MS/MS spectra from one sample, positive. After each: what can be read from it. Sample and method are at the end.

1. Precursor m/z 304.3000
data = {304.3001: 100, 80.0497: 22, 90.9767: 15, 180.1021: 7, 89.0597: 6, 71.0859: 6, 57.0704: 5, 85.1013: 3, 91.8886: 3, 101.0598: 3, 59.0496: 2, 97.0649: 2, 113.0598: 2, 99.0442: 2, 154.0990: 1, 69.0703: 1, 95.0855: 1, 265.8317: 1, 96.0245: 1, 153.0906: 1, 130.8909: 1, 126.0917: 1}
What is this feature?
[M]+ of C21H38N: Cetylpyridinium, CCCCCCCCCCCCCCCC[n+]1ccccc1, or an isomer much like it. Retention time: 5.8 min.
Ranked candidates for C21H38N [M]+: 91% Cetylpyridinium, CCCCCCCCCCCCCCCC[n+]1ccccc1; 9% something else
Annotated peaks: 304.3001 = C21H38N+ (precursor); 95.0855 = C7H11+; 85.1013 = C6H13+; 80.0497 = C5H6N+; 71.0859 = C5H11+; 69.0703 = C5H9+; 57.0704 = C4H9+

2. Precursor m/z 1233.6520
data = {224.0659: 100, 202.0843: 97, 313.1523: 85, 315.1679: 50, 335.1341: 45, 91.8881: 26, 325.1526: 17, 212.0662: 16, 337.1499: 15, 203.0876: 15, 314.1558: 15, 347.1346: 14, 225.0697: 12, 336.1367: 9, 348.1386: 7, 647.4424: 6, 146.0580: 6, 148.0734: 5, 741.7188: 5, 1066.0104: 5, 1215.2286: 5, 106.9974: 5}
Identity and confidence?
No annotation. Retention time: 4.5 min.

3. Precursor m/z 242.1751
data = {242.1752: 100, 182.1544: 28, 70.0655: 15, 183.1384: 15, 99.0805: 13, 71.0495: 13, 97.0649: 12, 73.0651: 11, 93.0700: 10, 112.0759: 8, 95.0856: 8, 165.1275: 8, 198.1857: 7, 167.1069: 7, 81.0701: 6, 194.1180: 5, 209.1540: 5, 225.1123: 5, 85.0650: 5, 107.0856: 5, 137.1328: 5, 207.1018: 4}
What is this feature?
Ion formula C13H24NO3+; adduct and structure open. Retention time: 3.1 min.
Annotated peaks: 242.1752 = C13H24NO3+ (precursor); 198.1857 = C12H24NO+ (CO2 lost); 194.1180 = C11H16NO2+ (C2H8O lost); 183.1384 = C11H19O2+ (C2H5NO lost); 182.1544 = C11H20NO+ (C2H4O2 lost); 167.1069 = C10H15O2+ (C3H9NO lost); 165.1275 = C11H17O+ (C2H7NO2 lost); 137.1328 = C10H17+ (C3H7NO3 lost); 112.0759 = C6H10NO+ (C7H14O2 lost); 107.0856 = C8H11+ (C5H13NO3 lost); 99.0805 = C6H11O+ (C7H13NO2 lost); 97.0649 = C6H9O+ (C7H15NO2 lost); 95.0856 = C7H11+ (C6H13NO3 lost); 93.0700 = C7H9+ (C6H15NO3 lost); 85.0650 = C5H9O+ (C8H15NO2 lost); 81.0701 = C6H9+ (C7H15NO3 lost); 73.0651 = C4H9O+ (C9H15NO2 lost); 71.0495 = C4H7O+ (C9H17NO2 lost); 70.0655 = C4H8N+ (C9H16O3 lost)

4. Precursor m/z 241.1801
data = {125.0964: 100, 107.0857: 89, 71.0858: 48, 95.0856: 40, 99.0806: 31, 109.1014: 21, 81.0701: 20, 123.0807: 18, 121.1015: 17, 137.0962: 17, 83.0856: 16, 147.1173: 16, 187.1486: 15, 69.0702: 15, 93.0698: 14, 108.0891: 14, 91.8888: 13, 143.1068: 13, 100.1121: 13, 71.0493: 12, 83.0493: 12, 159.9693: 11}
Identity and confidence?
Ion formula C14H25O3+; adduct and structure open. Retention time: 4.2 min.
Annotated peaks: 187.1486 = C14H19+ (3 H2O lost); 147.1173 = C11H15+ (C3H10O3 lost); 143.1068 = C8H15O2+ (C6H10O lost); 137.0962 = C9H13O+ (C5H12O2 lost); 125.0964 = C8H13O+ (C6H12O2 lost); 123.0807 = C8H11O+ (C6H14O2 lost); 121.1015 = C9H13+ (C5H12O3 lost); 109.1014 = C8H13+ (C6H12O3 lost); 107.0857 = C8H11+ (C6H14O3 lost); 99.0806 = C6H11O+ (C8H14O2 lost); 95.0856 = C7H11+ (C7H14O3 lost); 93.0698 = C7H9+ (C7H16O3 lost); 83.0856 = C6H11+ (C8H14O3 lost); 83.0493 = C5H7O+ (C9H18O2 lost); 81.0701 = C6H9+ (C8H16O3 lost); 71.0858 = C5H11+ (C9H14O3 lost); 71.0493 = C4H7O+ (C10H18O2 lost); 69.0702 = C5H9+ (C9H16O3 lost)

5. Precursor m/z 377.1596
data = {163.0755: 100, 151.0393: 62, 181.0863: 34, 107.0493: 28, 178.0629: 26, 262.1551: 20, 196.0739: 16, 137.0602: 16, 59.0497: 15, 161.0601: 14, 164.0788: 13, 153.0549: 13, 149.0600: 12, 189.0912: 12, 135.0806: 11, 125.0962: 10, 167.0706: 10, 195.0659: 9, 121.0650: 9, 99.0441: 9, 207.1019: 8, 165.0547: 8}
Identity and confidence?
Ion formula C20H25O7+; adduct and structure open. Retention time: 3.2 min.
Annotated peaks: 207.1019 = C12H15O3+ (C8H10O4 lost); 196.0739 = C10H12O4+•; 195.0659 = C10H11O4+ (C10H14O3 lost); 189.0912 = C12H13O2+ (C8H12O5 lost); 181.0863 = C10H13O3+ (C10H12O4 lost); 178.0629 = C10H10O3+•; 167.0706 = C9H11O3+; 165.0547 = C9H9O3+; 163.0755 = C10H11O2+; 161.0601 = C10H9O2+; 153.0549 = C8H9O3+; 151.0393 = C8H7O3+; 149.0600 = C9H9O2+; 137.0602 = C8H9O2+; 135.0806 = C9H11O+; 125.0962 = C8H13O+; 121.0650 = C8H9O+; 107.0493 = C7H7O+; 99.0441 = C5H7O2+; 59.0497 = C3H7O+

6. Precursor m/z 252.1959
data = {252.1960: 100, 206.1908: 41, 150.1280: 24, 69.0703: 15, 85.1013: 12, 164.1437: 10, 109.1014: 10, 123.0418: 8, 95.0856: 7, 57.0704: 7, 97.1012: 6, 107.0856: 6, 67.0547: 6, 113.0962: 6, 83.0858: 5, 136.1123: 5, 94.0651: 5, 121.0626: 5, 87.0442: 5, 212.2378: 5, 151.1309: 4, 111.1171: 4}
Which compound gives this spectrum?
Ion formula C15H26NO2+; adduct and structure open. Retention time: 5.6 min.
Annotated peaks: 252.1960 = C15H26NO2+ (precursor); 206.1908 = C14H24N+ (CH2O2 lost); 164.1437 = C11H18N+ (C4H8O2 lost); 150.1280 = C10H16N+ (C5H10O2 lost); 136.1123 = C9H14N+ (C6H12O2 lost); 113.0962 = C7H13O+ (C8H13NO lost); 111.1171 = C8H15+ (C7H11NO2 lost); 109.1014 = C8H13+ (C7H13NO2 lost); 107.0856 = C8H11+ (C7H15NO2 lost); 97.1012 = C7H13+ (C8H13NO2 lost); 95.0856 = C7H11+ (C8H15NO2 lost); 94.0651 = C6H8N+ (C9H18O2 lost); 87.0442 = C4H7O2+ (C11H19N lost); 85.1013 = C6H13+ (C9H13NO2 lost); 83.0858 = C6H11+ (C9H15NO2 lost); 69.0703 = C5H9+ (C10H17NO2 lost); 67.0547 = C5H7+ (C10H19NO2 lost); 57.0704 = C4H9+ (C11H17NO2 lost)

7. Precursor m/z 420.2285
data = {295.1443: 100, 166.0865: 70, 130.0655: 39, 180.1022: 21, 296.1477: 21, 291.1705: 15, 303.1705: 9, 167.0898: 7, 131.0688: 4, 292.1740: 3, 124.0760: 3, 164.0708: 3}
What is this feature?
Best ion formula, uncertain: C25H30N3O3+. Retention time: 4.2 min.
Annotated peaks: 303.1705 = C17H23N2O3+ (C8H7N lost); 295.1443 = C18H19N2O2+ (C7H11NO lost); 291.1705 = C16H23N2O3+ (C9H7N lost); 180.1022 = C10H14NO2+; 166.0865 = C9H12NO2+; 130.0655 = C9H8N+

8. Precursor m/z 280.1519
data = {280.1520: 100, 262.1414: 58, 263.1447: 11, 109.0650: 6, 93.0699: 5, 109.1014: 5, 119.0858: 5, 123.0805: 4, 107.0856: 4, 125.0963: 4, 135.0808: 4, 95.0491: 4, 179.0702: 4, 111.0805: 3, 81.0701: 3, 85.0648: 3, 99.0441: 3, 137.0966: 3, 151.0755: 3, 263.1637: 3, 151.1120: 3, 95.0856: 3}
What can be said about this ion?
Ion formula C13H23NNaO4+; adduct and structure open. This ion alone may not settle the call. Retention time: 3.3 min.
Annotated peaks: 280.1520 = C13H23NNaO4+ (precursor); 262.1414 = C13H21NNaO3+ (H2O lost); 179.0702 = C10H11O3+ (C3H12NNaO lost); 151.1120 = C10H15O+ (C3H8NNaO3 lost); 151.0755 = C9H11O2+ (C4H12NNaO2 lost); 137.0966 = C9H13O+ (C4H10NNaO3 lost); 135.0808 = C9H11O+ (C4H12NNaO3 lost); 125.0963 = C8H13O+ (C5H10NNaO3 lost); 123.0805 = C8H11O+ (C5H12NNaO3 lost); 119.0858 = C9H11+ (C4H12NNaO4 lost); 111.0805 = C7H11O+ (C6H12NNaO3 lost); 109.1014 = C8H13+ (C5H10NNaO4 lost); 109.0650 = C7H9O+ (C6H14NNaO3 lost); 107.0856 = C8H11+ (C5H12NNaO4 lost); 99.0441 = C5H7O2+ (C8H16NNaO2 lost); 95.0856 = C7H11+ (C6H12NNaO4 lost); 95.0491 = C6H7O+ (C7H16NNaO3 lost); 93.0699 = C7H9+ (C6H14NNaO4 lost); 85.0648 = C5H9O+ (C8H14NNaO3 lost); 81.0701 = C6H9+ (C7H14NNaO4 lost)

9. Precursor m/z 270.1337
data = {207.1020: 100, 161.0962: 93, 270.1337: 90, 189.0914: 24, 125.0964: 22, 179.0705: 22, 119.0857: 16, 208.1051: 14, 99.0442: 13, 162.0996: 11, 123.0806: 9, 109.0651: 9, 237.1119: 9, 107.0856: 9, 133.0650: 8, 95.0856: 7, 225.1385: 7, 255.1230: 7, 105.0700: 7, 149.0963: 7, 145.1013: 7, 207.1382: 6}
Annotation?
Ion C13H20NO5+, likely [M+NH4]+ of C13H16O5; structure open. Retention time: 3.0 min.
Annotated peaks: 270.1337 = C13H20NO5+ (precursor); 207.1020 = C12H15O3+ (CH5NO2 lost); 189.0914 = C12H13O2+ (CH7NO3 lost); 179.0705 = C10H11O3+ (C3H9NO2 lost); 161.0962 = C11H13O+ (C2H7NO4 lost); 149.0963 = C10H13O+ (C3H7NO4 lost); 145.1013 = C11H13+ (C2H7NO5 lost); 133.0650 = C9H9O+ (C4H11NO4 lost); 125.0964 = C8H13O+ (C5H7NO4 lost); 123.0806 = C8H11O+ (C5H9NO4 lost); 119.0857 = C9H11+ (C4H9NO5 lost); 109.0651 = C7H9O+ (C6H11NO4 lost); 107.0856 = C8H11+ (C5H9NO5 lost); 105.0700 = C8H9+ (C5H11NO5 lost); 99.0442 = C5H7O2+ (C8H13NO3 lost); 95.0856 = C7H11+ (C6H9NO5 lost)

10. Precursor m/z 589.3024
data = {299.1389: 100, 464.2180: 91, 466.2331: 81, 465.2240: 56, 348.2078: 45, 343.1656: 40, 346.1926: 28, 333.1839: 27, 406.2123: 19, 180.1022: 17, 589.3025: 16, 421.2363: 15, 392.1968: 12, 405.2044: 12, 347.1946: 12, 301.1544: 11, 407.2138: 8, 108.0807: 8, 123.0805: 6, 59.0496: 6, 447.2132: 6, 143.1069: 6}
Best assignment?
Ion C33H41N4O6+, likely [M+H]+ of C33H40N4O6; structure open. Retention time: 3.8 min.
Annotated peaks: 589.3025 = C33H41N4O6+ (precursor); 466.2331 = C26H32N3O5+ (C7H9NO lost); 464.2180 = C26H30N3O5+ (C7H11NO lost); 421.2363 = C25H31N3O3+•; 406.2123 = C24H28N3O3+ (C9H13NO3 lost); 405.2044 = C24H27N3O3+•; 392.1968 = C23H26N3O3+ (C10H15NO3 lost); 348.2078 = C22H26N3O+; 346.1926 = C22H24N3O+; 343.1656 = C19H23N2O4+; 333.1839 = C21H23N3O+•; 301.1544 = C17H21N2O3+; 299.1389 = C17H19N2O3+; 180.1022 = C10H14NO2+; 143.1069 = C8H15O2+; 123.0805 = C8H11O+; 108.0807 = C7H10N+; 59.0496 = C3H7O+

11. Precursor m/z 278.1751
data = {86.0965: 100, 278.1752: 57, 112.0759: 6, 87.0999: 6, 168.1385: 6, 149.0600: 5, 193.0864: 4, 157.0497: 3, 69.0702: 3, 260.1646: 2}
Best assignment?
Ion formula C16H24NO3+; adduct and structure open. Retention time: 3.6 min.
Annotated peaks: 278.1752 = C16H24NO3+ (precursor); 193.0864 = C11H13O3+ (C5H11N lost); 168.1385 = C10H18NO+ (C6H6O2 lost); 149.0600 = C9H9O2+ (C7H15NO lost); 112.0759 = C6H10NO+ (C10H14O2 lost); 86.0965 = C5H12N+ (C11H12O3 lost)

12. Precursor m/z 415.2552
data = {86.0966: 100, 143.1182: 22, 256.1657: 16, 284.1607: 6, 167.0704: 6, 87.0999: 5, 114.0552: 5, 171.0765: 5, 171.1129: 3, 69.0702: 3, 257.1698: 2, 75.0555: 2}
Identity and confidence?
Ion C19H35N4O6+, likely [M+H]+ of C19H34N4O6; structure open. Likely class: Polypeptides. Retention time: 3.1 min.
Annotated peaks: 284.1607 = C13H22N3O4+ (C6H13NO2 lost); 256.1657 = C12H22N3O3+ (C7H13NO3 lost); 171.0765 = C7H11N2O3+; 167.0704 = C9H11O3+; 143.1182 = C7H15N2O+; 114.0552 = C5H8NO2+; 86.0966 = C5H12N+

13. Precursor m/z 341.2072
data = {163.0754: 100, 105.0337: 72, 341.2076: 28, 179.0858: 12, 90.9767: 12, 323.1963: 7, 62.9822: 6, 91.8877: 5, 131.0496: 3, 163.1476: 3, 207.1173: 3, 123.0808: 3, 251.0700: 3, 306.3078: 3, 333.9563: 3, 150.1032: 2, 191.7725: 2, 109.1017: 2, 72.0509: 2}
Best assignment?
Best formula C17H28N2O5 as [M+H]+; not identified further. Retention time: 5.4 min.
Annotated peaks: 341.2076 = C17H29N2O5+ (precursor); 323.1963 = C17H27N2O4+ (H2O lost); 179.0858 = C14H11+ (C3H18N2O5 lost); 163.0754 = C10H11O2+ (C7H18N2O3 lost); 105.0337 = C7H5O+

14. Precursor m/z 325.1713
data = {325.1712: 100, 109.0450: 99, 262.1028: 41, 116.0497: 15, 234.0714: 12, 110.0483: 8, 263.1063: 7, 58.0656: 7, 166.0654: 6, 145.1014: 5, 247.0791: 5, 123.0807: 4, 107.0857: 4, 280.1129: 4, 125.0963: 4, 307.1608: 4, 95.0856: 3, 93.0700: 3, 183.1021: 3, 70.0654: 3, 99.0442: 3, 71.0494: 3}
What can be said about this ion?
Level 3: C20H21FN2O | [M+H]+ | Citalopram or isomer | CN(C)CCCC1(c2ccc(F)cc2)OCc2cc(C#N)ccc21. Retention time: 3.5 min.
Annotated peaks: 325.1712 = C20H22FN2O+ (precursor); 307.1608 = C20H20FN2+ (H2O lost); 280.1129 = C18H15FNO+ (C2H7N lost); 262.1028 = C18H13FN+ (C2H9NO lost); 166.0654 = C12H8N+ (C8H14FNO lost); 116.0497 = C8H6N+; 109.0450 = C7H6F+

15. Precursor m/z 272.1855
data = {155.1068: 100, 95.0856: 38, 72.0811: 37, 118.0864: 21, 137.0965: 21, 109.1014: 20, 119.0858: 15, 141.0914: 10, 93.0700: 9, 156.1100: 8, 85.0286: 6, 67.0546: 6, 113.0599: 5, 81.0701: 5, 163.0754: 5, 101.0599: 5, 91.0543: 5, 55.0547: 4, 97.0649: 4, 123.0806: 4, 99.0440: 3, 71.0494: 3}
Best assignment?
Ion C14H26NO4+, likely [M+H]+ of C14H25NO4; structure open. Retention time: 3.9 min.
Annotated peaks: 155.1068 = C9H15O2+ (C5H11NO2 lost); 141.0914 = C8H13O2+ (C6H13NO2 lost); 137.0965 = C9H13O+ (C5H13NO3 lost); 119.0858 = C9H11+ (C5H15NO4 lost); 118.0864 = C5H12NO2+ (C9H14O2 lost); 113.0599 = C6H9O2+ (C8H17NO2 lost); 109.1014 = C8H13+ (C6H13NO4 lost); 101.0599 = C5H9O2+ (C9H17NO2 lost); 95.0856 = C7H11+ (C7H15NO4 lost); 93.0700 = C7H9+ (C7H17NO4 lost); 91.0543 = C7H7+ (C7H19NO4 lost); 85.0286 = C4H5O2+ (C10H21NO2 lost); 81.0701 = C6H9+ (C8H17NO4 lost); 72.0811 = C4H10N+; 67.0546 = C5H7+; 55.0547 = C4H7+

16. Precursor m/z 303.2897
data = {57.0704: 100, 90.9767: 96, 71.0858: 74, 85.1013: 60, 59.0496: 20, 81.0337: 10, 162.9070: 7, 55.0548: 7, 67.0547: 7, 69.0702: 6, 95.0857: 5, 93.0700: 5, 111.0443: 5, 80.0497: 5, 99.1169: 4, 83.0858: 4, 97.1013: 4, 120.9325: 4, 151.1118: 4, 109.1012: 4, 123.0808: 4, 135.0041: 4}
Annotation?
Ion C18H39O3+, likely [M+H]+ of C18H38O3; structure open. Retention time: 6.8 min.
Annotated peaks: 99.1169 = C7H15+; 97.1013 = C7H13+; 95.0857 = C7H11+; 93.0700 = C7H9+; 85.1013 = C6H13+; 83.0858 = C6H11+; 71.0858 = C5H11+; 69.0702 = C5H9+; 67.0547 = C5H7+; 59.0496 = C3H7O+; 57.0704 = C4H9+; 55.0548 = C4H7+

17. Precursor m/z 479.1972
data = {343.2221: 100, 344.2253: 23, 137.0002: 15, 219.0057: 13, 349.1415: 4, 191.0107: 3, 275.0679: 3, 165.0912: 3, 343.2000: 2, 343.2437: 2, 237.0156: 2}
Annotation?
Not annotated. Retention time: 6.1 min.

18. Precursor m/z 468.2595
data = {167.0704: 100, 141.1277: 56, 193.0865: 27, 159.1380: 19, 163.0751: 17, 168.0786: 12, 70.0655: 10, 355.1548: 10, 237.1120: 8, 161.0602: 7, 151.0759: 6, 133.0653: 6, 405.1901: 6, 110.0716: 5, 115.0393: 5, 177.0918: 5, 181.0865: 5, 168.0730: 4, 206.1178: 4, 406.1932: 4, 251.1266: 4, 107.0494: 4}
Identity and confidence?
Ion C24H38NO8+, likely [M+NH4]+ of C24H34O8; structure open. Retention time: 3.0 min.
Ranked candidates for C24H34O8 [M+NH4]+: 16% COCC(Cc1cc(OC)c(O)c(OC)c1)C(COC)Cc1cc(OC)c(O)c(OC)c1 (in silico); 84% something else
Annotated peaks: 355.1548 = C21H23O5+ (C3H15NO3 lost); 237.1120 = C13H17O4+; 206.1178 = C12H16NO2+; 193.0865 = C11H13O3+; 181.0865 = C10H13O3+; 177.0918 = C11H13O2+; 168.0786 = C9H12O3+•; 167.0704 = C9H11O3+; 163.0751 = C10H11O2+; 161.0602 = C10H9O2+; 159.1380 = C9H19O2+; 151.0759 = C9H11O2+; 141.1277 = C9H17O+; 133.0653 = C9H9O+; 115.0393 = C5H7O3+; 107.0494 = C7H7O+

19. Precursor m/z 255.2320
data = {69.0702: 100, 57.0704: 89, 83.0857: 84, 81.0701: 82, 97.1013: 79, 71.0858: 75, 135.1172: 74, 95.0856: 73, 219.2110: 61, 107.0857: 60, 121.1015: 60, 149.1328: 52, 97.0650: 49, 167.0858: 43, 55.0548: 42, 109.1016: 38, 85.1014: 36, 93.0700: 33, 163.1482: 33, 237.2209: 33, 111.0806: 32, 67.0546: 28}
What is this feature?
Ion formula C16H31O2+; adduct and structure open. Likely class: Fatty Acyls. Retention time: 5.3 min.
Annotated peaks: 237.2209 = C16H29O+ (H2O lost); 219.2110 = C16H27+ (2 H2O lost); 135.1172 = C10H15+ (C6H16O2 lost); 121.1015 = C9H13+ (C7H18O2 lost); 111.0806 = C7H11O+ (C9H20O lost); 109.1016 = C8H13+ (C8H18O2 lost); 107.0857 = C8H11+ (C8H20O2 lost); 97.1013 = C7H13+ (C9H18O2 lost); 97.0650 = C6H9O+ (C10H22O lost); 95.0856 = C7H11+ (C9H20O2 lost); 93.0700 = C7H9+ (C9H22O2 lost); 85.1014 = C6H13+ (C10H18O2 lost); 83.0857 = C6H11+ (C10H20O2 lost); 81.0701 = C6H9+ (C10H22O2 lost); 71.0858 = C5H11+ (C11H20O2 lost); 69.0702 = C5H9+ (C11H22O2 lost); 67.0546 = C5H7+ (C11H24O2 lost); 57.0704 = C4H9+ (C12H22O2 lost); 55.0548 = C4H7+

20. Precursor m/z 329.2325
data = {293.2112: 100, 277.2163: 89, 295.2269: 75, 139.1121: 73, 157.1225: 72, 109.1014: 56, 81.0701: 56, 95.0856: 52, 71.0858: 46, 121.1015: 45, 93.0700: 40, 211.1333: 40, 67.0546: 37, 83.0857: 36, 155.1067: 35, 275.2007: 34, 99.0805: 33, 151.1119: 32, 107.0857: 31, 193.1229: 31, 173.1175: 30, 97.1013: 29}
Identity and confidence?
Ion C18H33O5+, likely [M+H]+ of C18H32O5; structure open. Retention time: 4.1 min.
Annotated peaks: 293.2112 = C18H29O3+ (2 H2O lost); 275.2007 = C18H27O2+ (3 H2O lost); 211.1333 = C12H19O3+ (C6H14O2 lost); 173.1175 = C9H17O3+ (C9H16O2 lost); 157.1225 = C9H17O2+ (C9H16O3 lost); 155.1067 = C9H15O2+ (C9H18O3 lost); 151.1119 = C10H15O+ (C8H18O4 lost); 139.1121 = C9H15O+ (C9H18O4 lost); 121.1015 = C9H13+; 109.1014 = C8H13+; 107.0857 = C8H11+; 99.0805 = C6H11O+; 97.1013 = C7H13+; 95.0856 = C7H11+; 93.0700 = C7H9+; 83.0857 = C6H11+; 81.0701 = C6H9+; 71.0858 = C5H11+; 67.0546 = C5H7+

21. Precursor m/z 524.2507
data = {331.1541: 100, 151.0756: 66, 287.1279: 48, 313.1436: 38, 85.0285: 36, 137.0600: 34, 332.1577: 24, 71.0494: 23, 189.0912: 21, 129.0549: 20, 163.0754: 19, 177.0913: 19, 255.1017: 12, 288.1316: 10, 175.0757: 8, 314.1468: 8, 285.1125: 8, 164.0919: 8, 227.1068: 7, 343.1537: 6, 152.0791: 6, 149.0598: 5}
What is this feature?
[M+NH4]+ of C26H34O10. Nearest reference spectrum Icariside E4, C(O)C1c2cc(CCCO)cc(OC)c2OC1c1ccc(OC2OC(C)C(O)C(O)C2O)c(OC)c1; the fit is partial, so an isomer is as likely. Retention time: 3.0 min.
Annotated peaks: 343.1537 = C20H23O5+ (C6H15NO5 lost); 331.1541 = C19H23O5+ (C7H15NO5 lost); 313.1436 = C19H21O4+; 287.1279 = C17H19O4+; 285.1125 = C17H17O4+; 255.1017 = C16H15O3+; 227.1068 = C15H15O2+; 189.0912 = C12H13O2+; 177.0913 = C11H13O2+; 175.0757 = C11H11O2+; 164.0919 = C6H14NO4+; 163.0754 = C10H11O2+; 151.0756 = C9H11O2+; 149.0598 = C9H9O2+; 137.0600 = C8H9O2+; 129.0549 = C6H9O3+; 85.0285 = C4H5O2+; 71.0494 = C4H7O+

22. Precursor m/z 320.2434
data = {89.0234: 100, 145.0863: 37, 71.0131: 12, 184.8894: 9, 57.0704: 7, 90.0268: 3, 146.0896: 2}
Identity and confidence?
Ion formula C16H34NO5+; adduct and structure open. Retention time: 6.2 min.
Annotated peaks: 145.0863 = C7H13O3+ (C9H21NO2 lost); 89.0234 = C3H5O3+; 71.0131 = C3H3O2+; 57.0704 = C4H9+

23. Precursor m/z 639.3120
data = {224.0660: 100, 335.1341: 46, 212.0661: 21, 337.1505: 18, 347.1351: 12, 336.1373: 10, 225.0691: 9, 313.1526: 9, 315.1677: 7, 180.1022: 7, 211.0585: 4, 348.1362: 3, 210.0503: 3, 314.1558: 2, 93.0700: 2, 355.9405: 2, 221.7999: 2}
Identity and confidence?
No confident match or formula. Retention time: 4.5 min.

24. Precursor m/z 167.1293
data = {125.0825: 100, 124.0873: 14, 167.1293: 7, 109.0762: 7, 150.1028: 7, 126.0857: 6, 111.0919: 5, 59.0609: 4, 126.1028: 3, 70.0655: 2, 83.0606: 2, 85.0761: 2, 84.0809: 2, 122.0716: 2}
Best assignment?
Ion formula C8H15N4+; adduct and structure open. Retention time: 8.2 min.
Annotated peaks: 167.1293 = C8H15N4+ (precursor); 150.1028 = C8H12N3+ (NH3 lost); 125.0825 = C5H9N4+ (C3H6 lost); 124.0873 = C6H10N3+ (C2H5N lost); 111.0919 = C6H11N2+ (C2H4N2 lost); 109.0762 = C6H9N2+ (C2H6N2 lost); 59.0609 = C2H7N2+ (C6H8N2 lost)

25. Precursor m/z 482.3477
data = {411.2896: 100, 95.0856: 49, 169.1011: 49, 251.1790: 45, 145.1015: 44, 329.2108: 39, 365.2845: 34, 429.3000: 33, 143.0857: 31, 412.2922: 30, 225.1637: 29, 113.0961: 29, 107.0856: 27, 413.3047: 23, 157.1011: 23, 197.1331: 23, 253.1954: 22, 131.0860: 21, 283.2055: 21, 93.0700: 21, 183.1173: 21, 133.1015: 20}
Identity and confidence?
Ion C27H48NO6+, likely [M+NH4]+ of C27H44O6; structure open. Retention time: 4.3 min.
Ranked candidates for C27H44O6 [M+NH4]+: 15% Ecdysone, CC(C(O)CCC(C)(C)O)C1CCC2(O)C3=CC(=O)C4CC(O)C(O)CC4(C)C3CCC12C; 8% Ponasterone A, CC(C)CCC(O)C(C)(O)C1CCC2(O)C3=CC(=O)C4CC(O)C(O)CC4(C)C3CCC12C; 3% CC(=CCCC(C)C1CCC2C3C(O)CC4CC(O)CC(O)C4(C)C3CC(O)C12C)C(=O)O; 74% something else
Annotated peaks: 429.3000 = C27H41O4+ (2 H2O + NH3 lost); 411.2896 = C27H39O3+ (H9NO3 lost); 365.2845 = C26H37O+ (CH11NO5 lost); 253.1954 = C19H25+; 251.1790 = C19H23+; 225.1637 = C17H21+; 197.1331 = C15H17+; 183.1173 = C14H15+; 169.1011 = C13H13+; 157.1011 = C12H13+; 145.1015 = C11H13+; 143.0857 = C11H11+; 133.1015 = C10H13+; 131.0860 = C10H11+; 113.0961 = C7H13O+; 107.0856 = C8H11+; 95.0856 = C7H11+; 93.0700 = C7H9+

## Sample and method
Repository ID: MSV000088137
